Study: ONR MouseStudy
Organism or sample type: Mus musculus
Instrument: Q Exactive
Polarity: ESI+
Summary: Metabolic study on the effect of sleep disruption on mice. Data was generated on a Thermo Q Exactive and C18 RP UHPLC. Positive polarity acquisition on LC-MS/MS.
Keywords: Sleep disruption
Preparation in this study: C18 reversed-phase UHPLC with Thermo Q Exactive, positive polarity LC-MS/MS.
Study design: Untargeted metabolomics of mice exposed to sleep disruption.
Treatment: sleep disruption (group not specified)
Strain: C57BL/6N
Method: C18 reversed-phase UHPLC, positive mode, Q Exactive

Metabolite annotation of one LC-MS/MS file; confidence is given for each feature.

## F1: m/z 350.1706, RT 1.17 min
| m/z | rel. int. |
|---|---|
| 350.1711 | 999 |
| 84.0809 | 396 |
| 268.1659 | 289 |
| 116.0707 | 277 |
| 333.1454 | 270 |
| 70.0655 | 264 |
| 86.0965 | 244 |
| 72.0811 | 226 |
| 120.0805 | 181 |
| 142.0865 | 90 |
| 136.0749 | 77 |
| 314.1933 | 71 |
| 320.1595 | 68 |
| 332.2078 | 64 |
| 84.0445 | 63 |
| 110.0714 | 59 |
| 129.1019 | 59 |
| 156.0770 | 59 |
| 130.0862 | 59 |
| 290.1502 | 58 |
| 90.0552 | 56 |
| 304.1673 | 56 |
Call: Ion C17H24N3O5+, likely [M+H]+ of C17H23N3O5; structure open.

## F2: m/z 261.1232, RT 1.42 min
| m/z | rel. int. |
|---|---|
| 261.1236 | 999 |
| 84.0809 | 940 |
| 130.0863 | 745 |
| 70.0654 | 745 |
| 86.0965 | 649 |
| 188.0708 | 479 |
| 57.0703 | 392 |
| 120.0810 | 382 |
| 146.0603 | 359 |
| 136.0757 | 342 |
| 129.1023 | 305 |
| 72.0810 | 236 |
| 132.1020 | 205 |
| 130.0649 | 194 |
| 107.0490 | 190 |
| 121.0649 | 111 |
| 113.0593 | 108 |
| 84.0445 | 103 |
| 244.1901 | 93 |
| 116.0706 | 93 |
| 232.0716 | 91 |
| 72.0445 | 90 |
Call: Composition C14H17N2O3+; not identified further.

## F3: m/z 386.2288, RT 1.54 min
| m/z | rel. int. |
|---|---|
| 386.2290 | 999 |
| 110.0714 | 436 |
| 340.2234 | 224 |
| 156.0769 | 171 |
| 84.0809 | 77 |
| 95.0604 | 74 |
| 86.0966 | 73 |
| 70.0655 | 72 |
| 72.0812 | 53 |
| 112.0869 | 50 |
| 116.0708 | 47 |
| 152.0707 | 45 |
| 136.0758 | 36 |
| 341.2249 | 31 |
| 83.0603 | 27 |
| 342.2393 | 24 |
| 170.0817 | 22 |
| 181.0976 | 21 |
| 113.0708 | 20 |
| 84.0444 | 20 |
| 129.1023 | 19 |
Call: Ion formula probably C18H32N3O6+. Class: Carboxylic acids and derivatives.

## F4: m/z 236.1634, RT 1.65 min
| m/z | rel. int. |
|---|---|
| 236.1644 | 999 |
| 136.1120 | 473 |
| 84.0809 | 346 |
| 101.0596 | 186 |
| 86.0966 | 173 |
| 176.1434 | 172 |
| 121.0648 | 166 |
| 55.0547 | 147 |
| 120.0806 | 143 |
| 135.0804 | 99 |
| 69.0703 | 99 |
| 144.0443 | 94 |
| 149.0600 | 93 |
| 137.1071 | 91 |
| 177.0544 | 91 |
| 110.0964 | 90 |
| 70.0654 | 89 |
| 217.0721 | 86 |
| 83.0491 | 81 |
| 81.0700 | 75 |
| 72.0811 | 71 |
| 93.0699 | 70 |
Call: Composition C14H22NO2+; not identified further.

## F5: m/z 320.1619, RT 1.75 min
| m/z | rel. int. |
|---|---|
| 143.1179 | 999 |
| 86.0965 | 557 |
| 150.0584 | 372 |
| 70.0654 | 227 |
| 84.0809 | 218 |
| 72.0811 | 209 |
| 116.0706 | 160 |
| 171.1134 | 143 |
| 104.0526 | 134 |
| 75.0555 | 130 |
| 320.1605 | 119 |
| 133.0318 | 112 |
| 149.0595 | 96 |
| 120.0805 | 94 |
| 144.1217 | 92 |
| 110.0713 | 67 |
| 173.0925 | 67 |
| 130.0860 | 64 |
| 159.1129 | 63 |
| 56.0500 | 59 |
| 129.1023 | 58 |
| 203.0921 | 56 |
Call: Ion C13H26N3O4S+, likely [M+H]+ of C13H25N3O4S; structure open.
Chance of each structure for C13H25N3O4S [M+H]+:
  Gly-Ile-Met, CCC(C)C(NC(=O)CN)C(=O)NC(CCSC)C(=O)O: 0.18
  other: 0.82

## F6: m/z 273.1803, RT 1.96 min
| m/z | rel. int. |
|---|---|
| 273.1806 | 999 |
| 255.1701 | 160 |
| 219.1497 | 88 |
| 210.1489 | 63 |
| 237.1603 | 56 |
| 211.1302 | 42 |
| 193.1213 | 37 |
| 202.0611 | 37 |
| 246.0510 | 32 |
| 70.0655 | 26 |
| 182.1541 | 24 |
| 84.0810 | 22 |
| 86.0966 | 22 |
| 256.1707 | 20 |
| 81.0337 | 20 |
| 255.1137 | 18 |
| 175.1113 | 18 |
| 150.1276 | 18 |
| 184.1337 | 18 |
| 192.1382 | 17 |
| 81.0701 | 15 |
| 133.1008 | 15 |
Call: Ion C13H25N2O4+, likely [M+H]+ of C13H24N2O4; structure open.

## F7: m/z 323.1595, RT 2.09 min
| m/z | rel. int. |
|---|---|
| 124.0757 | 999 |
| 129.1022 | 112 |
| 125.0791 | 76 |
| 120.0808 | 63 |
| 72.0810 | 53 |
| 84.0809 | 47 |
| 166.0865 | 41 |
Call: Ion formula probably C16H23N2O5+.

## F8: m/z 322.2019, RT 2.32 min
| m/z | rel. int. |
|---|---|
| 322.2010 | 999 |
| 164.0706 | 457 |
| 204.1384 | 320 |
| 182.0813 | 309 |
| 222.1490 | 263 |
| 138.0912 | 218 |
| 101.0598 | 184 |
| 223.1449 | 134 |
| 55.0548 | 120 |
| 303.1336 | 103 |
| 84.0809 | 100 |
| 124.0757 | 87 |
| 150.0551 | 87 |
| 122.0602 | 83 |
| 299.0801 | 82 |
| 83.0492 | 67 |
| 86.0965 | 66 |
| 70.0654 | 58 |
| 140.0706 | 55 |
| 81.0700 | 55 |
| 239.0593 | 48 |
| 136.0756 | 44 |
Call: Composition C18H28NO4+; not identified further.

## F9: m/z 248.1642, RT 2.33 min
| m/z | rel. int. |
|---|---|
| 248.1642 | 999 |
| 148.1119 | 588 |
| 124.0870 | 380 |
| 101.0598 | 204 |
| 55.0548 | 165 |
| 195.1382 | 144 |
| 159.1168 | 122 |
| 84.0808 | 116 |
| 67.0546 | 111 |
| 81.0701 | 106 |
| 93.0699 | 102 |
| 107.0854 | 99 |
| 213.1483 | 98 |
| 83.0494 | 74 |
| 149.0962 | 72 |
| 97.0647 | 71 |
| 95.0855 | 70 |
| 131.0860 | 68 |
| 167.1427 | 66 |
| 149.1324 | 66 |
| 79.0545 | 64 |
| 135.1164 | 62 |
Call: Composition C15H22NO2+; not identified further.

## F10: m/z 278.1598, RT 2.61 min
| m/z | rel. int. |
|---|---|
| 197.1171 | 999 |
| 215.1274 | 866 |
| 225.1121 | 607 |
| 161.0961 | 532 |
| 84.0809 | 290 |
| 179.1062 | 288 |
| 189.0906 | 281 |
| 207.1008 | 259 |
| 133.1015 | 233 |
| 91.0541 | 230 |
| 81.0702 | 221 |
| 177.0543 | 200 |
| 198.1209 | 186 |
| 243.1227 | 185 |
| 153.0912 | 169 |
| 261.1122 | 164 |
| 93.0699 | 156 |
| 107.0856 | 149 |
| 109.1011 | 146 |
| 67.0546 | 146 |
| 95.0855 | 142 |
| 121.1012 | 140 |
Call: Composition C12H24NO6+; not identified further.

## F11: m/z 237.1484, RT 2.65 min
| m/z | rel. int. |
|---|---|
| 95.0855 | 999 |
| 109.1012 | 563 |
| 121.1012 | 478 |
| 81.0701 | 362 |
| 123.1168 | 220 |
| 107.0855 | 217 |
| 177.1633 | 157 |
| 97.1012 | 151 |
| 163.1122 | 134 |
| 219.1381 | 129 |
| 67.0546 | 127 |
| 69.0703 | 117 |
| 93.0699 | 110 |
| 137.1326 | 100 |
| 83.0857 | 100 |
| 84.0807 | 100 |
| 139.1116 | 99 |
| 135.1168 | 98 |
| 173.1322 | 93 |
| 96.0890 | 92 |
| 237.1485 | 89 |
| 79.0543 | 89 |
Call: Composition C14H21O3+; not identified further.

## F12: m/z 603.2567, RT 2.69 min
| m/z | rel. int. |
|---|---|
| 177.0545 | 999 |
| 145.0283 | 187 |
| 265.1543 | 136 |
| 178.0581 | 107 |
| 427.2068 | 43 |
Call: Ion C30H39N2O11+, likely [M+H]+ of C30H38N2O11; structure open.
Chance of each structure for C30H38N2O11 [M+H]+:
  COc1cc(C=CC(=O)NCCCCNC(=O)C=Cc2ccc(OC3OC(CO)C(O)C(O)C3O)c(OC)c2)ccc1O (in silico): 0.16
  other: 0.84

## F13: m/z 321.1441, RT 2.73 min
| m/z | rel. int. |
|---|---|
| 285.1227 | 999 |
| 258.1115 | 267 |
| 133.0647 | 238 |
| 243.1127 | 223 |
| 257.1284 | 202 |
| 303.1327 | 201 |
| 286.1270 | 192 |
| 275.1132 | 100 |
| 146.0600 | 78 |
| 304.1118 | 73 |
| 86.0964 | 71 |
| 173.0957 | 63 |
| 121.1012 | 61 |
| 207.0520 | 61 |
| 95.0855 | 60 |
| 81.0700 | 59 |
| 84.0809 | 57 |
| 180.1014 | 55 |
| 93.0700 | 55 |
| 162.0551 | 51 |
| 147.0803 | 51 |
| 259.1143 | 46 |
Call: Ion formula probably C16H21N2O5+.

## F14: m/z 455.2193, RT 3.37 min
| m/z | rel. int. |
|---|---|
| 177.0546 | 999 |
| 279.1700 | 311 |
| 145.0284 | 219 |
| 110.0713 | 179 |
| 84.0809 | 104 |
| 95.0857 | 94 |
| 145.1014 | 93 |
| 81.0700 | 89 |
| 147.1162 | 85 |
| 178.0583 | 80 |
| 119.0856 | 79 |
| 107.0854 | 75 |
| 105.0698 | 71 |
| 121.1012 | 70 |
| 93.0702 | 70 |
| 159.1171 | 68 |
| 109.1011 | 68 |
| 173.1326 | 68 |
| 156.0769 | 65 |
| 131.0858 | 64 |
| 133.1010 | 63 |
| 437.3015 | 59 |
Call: Ion C25H31N2O6+, likely [M+H]+ of C25H30N2O6; structure open. Class: Cinnamic acids and derivatives.

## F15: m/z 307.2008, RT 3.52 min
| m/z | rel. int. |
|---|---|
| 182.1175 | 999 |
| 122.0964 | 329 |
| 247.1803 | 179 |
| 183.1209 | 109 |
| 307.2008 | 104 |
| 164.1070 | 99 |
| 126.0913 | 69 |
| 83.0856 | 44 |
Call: Ion formula probably C17H27N2O3+.

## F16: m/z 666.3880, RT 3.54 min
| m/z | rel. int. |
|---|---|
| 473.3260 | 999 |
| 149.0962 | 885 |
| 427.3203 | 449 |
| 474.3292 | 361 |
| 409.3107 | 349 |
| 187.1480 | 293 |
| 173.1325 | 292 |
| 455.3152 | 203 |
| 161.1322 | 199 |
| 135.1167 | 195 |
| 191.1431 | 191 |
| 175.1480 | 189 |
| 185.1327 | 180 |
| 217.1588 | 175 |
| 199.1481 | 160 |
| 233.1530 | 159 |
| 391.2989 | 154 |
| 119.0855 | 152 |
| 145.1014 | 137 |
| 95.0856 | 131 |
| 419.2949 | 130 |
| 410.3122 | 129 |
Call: Ion C35H56NO11+, likely [M+NH4]+ of C35H52O11; structure open.

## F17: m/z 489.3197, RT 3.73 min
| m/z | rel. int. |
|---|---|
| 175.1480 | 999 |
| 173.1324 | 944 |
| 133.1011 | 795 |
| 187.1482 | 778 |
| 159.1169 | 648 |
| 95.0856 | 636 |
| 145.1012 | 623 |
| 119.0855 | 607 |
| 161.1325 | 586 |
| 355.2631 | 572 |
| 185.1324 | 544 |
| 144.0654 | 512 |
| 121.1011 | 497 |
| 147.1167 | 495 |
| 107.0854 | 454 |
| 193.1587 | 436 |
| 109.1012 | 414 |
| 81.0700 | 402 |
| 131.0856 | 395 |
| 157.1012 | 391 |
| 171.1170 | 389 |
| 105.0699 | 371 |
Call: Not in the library, but it fragments like Bridgesigenin A (CC1(CO)CC2C3=CCC4C5(C)CCC(O)C(C)(C)C5CCC4(C)C3(C)C3CC2(CC1O)C(=O)O3) offset by +1.9793 = +O -CH2. That gives C29H44O6 ([M+H]+). The formula is firmer than the structure.

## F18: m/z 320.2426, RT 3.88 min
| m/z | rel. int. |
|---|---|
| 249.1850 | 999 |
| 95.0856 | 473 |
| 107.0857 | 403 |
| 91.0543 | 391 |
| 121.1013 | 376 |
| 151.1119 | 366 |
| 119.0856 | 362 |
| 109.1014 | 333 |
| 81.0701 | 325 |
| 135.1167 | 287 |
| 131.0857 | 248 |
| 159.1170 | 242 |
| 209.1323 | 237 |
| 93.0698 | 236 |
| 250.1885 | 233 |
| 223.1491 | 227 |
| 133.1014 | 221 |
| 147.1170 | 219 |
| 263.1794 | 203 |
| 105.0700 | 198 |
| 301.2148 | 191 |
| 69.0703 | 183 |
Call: Ion C16H34NO5+, likely [M+NH4]+ of C16H30O5; structure open.

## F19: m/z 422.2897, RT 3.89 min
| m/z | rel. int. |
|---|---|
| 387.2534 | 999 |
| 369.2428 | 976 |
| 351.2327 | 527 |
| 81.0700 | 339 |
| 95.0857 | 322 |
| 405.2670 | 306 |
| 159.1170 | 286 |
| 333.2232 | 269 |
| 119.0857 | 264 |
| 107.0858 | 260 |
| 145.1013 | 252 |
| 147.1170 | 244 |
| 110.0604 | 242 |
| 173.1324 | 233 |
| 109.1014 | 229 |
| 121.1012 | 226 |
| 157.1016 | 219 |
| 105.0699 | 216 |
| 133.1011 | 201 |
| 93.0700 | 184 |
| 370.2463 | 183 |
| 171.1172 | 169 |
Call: Composition C24H40NO5+; not identified further. Class: Steroids and steroid derivatives.

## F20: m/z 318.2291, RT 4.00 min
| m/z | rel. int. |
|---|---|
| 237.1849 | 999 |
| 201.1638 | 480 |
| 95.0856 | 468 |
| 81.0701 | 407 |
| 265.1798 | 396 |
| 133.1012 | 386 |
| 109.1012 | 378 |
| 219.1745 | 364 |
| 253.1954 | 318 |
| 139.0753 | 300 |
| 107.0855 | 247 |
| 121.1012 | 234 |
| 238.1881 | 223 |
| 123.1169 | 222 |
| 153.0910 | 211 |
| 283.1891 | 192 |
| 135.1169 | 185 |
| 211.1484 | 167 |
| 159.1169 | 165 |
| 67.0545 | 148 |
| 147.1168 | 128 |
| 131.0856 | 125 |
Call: Ion C16H32NO5+, likely [M+NH4]+ of C16H28O5; structure open.
